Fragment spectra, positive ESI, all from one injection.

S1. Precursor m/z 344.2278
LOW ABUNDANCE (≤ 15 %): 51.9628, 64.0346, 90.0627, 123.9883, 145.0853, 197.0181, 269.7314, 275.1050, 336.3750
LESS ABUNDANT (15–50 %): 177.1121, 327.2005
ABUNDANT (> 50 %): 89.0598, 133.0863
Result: [M+NH4]+ of C14H30O8: heptaethylene glycol, OCCOCCOCCOCCOCCOCCOCCO, or an isomer much like it. Class: Organooxygen compounds. (p = 0.95). Retention 0.3 min.
Fragment ions: m/z 177.1121 C8H17O4+; m/z 145.0853 C7H13O3+; m/z 133.0863 C6H13O3+; m/z 89.0598 C4H9O2+
Structure candidates for C14H30O8 [M+NH4]+, most likely first: 0.47 heptaethylene glycol, OCCOCCOCCOCCOCCOCCOCCO; 0.53 not listed

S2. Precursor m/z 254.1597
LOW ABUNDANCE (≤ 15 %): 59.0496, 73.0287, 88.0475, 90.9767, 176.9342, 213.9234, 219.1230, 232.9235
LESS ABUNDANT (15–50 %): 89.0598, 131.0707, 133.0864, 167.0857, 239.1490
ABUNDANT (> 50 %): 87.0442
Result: C10H24NO6+; most likely C10H20O6 as [M+NH4]+. No structure assigned. (p = 0.99). Retention 0.1 min.
Fragment ions: m/z 219.1230 C10H19O5+ loss of H2O + NH3; m/z 133.0864 C6H13O3+; m/z 131.0707 C6H11O3+; m/z 89.0598 C4H9O2+; m/z 87.0442 C4H7O2+; m/z 73.0287 C3H5O2+; m/z 59.0496 C3H7O+
Structure candidates for C10H20O6 [M+NH4]+, most likely first: 0.30 O=CCOCCOCCOCCOCCO; 0.07 1,4,7,10,13-pentaoxacyclopentadecan-2-ol, OC1COCCOCCOCCOCCO1; 0.03 methyl 3-[2-[2-(2-hydroxyethoxy)ethoxy]ethoxy]propanoate, COC(=O)CCOCCOCCOCCO; 0.60 not listed

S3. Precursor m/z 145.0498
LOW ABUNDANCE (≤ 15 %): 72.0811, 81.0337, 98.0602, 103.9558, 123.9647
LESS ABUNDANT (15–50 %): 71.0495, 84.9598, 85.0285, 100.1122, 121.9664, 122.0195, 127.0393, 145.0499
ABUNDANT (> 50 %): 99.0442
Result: Composition C6H9O4+; not identified further. (p = 1.00). Retention 1.0 min.
Fragment ions: m/z 145.0499 precursor; m/z 127.0393 C6H7O3+ loss of H2O; m/z 99.0442 C5H7O2+ loss of CH2O2; m/z 85.0285 C4H5O2+ loss of C2H4O2; m/z 81.0337 C5H5O+ loss of CH2O2 + H2O; m/z 71.0495 C4H7O+ loss of C2H2O3

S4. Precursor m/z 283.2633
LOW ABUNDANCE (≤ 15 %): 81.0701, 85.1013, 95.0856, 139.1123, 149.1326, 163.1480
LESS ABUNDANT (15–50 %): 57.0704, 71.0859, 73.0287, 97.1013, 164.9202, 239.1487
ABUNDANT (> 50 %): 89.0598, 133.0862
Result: Composition C18H35O2+; not identified further. (p = 1.00). Retention 1.3 min.
Fragment ions: m/z 149.1326 C11H17+; m/z 139.1123 C9H15O+; m/z 97.1013 C7H13+; m/z 95.0856 C7H11+; m/z 85.1013 C6H13+; m/z 81.0701 C6H9+; m/z 73.0287 C3H5O2+; m/z 71.0859 C5H11+; m/z 57.0704 C4H9+

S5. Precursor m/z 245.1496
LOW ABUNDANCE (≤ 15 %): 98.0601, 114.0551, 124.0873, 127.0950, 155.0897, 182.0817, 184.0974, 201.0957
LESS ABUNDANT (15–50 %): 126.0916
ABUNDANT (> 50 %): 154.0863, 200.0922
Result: Composition C11H21N2O4+; not identified further. (p = 0.99). Retention 0.6 min.
Fragment ions: m/z 200.0922 C9H14NO4+ loss of C2H7N; m/z 182.0817 C9H12NO3+ loss of C2H9NO; m/z 154.0863 C8H12NO2+ loss of C3H9NO2; m/z 126.0916 C7H12NO+

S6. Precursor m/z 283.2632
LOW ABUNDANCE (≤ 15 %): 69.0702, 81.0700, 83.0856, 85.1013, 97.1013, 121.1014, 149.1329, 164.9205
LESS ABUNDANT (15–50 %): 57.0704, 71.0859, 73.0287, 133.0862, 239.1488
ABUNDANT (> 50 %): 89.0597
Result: Composition C18H35O2+; not identified further. (p = 1.00). Retention 0.1 min.
Fragment ions: m/z 149.1329 C11H17+; m/z 121.1014 C9H13+; m/z 97.1013 C7H13+; m/z 85.1013 C6H13+; m/z 83.0856 C6H11+; m/z 81.0700 C6H9+; m/z 73.0287 C3H5O2+; m/z 71.0859 C5H11+; m/z 69.0702 C5H9+; m/z 57.0704 C4H9+

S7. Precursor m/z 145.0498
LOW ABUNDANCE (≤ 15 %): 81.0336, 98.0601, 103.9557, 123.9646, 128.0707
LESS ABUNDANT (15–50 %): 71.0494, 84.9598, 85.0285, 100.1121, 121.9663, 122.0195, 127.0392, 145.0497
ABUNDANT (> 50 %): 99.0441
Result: Composition C6H9O4+; not identified further. (p = 1.00). Retention 0.5 min.
Fragment ions: m/z 145.0497 precursor; m/z 127.0392 C6H7O3+ loss of H2O; m/z 99.0441 C5H7O2+ loss of CH2O2; m/z 85.0285 C4H5O2+ loss of C2H4O2; m/z 81.0336 C5H5O+ loss of CH2O2 + H2O; m/z 71.0494 C4H7O+ loss of C2H2O3

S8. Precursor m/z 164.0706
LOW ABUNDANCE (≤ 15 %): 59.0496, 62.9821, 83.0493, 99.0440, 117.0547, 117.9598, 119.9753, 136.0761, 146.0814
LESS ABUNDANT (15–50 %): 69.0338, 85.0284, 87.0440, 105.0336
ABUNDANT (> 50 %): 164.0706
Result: C9H10NO2+; most likely C9H9NO2 as [M+H]+. No structure assigned. (p = 0.91). Retention 0.3 min.
Fragment ions: m/z 164.0706 precursor; m/z 136.0761 C8H10NO+ loss of CO; m/z 105.0336 C7H5O+ loss of C2H5NO; m/z 99.0440 C5H7O2+ loss of C4H3N; m/z 87.0440 C4H7O2+ loss of C5H3N; m/z 85.0284 C4H5O2+ loss of C5H5N; m/z 83.0493 C5H7O+ loss of C4H3NO; m/z 69.0338 C4H5O+ loss of C5H5NO; m/z 59.0496 C3H7O+

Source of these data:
Instrument: Q Exactive
Study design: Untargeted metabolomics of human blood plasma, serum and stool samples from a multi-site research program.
Sample metadata: run type: standard
Title: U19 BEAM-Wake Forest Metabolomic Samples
Tags: Serum, Plasma, Fecal
